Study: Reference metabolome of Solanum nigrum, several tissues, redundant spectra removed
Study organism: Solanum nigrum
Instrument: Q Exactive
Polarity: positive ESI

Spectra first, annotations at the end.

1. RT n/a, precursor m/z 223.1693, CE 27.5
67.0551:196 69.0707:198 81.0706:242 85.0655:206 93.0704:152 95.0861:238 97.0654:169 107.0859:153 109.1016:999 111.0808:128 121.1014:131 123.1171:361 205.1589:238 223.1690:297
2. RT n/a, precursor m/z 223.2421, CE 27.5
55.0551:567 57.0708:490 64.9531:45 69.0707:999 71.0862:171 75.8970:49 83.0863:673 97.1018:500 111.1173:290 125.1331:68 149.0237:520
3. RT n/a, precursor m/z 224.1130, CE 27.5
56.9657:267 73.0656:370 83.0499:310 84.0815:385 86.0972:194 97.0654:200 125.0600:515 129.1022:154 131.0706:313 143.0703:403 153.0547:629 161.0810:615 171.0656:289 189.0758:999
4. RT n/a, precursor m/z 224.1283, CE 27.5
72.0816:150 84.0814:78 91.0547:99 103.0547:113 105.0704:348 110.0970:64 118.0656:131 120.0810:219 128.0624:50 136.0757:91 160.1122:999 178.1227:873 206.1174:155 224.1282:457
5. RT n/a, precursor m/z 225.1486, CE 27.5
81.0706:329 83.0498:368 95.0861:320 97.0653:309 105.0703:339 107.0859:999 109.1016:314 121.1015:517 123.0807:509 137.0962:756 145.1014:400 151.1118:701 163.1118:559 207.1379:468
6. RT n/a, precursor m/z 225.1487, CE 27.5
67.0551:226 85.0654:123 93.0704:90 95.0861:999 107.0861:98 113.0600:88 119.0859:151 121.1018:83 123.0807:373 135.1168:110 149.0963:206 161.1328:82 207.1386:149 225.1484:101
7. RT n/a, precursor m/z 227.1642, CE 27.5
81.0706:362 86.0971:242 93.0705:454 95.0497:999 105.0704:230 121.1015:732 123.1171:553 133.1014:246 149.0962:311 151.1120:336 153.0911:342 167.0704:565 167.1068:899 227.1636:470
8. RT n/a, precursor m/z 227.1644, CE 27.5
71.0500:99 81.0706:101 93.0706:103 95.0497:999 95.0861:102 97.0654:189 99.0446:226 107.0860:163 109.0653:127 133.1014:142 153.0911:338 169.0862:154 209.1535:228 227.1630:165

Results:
1 (223.1693): Composition C14H23O2+; not identified further.
2 (223.2421): Main product ions: 83.0863 C6H11+, 69.0707 C5H9+. Composition C16H31+; not identified further.
3 (224.1130): Composition C8H18NO6+; not identified further.
4 (224.1283): Composition C12H18NO3+; not identified further. Likely class: Carboxylic acids and derivatives.
5 (225.1486): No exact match. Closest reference: FA 18:2;O3 ([M+H-2H2O]+ 293.2111), shifted by -68.0626 (-C5H8). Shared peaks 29, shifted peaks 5. That gives C13H21O3+. The link is tentative.
6 (225.1487): C13H21O3+; most likely C13H20O3 as [M+H]+. No structure assigned.
7 (227.1642): Fragments: 167.1068 C10H15O2+, 123.1171 C9H15+, 121.1015 C9H13+, 95.0497 C6H7O+, 93.0705 C7H9+, 81.0706 C6H9+. The ion is best explained as C13H23O3+.
8 (227.1644): Composition C13H23O3+; not identified further.
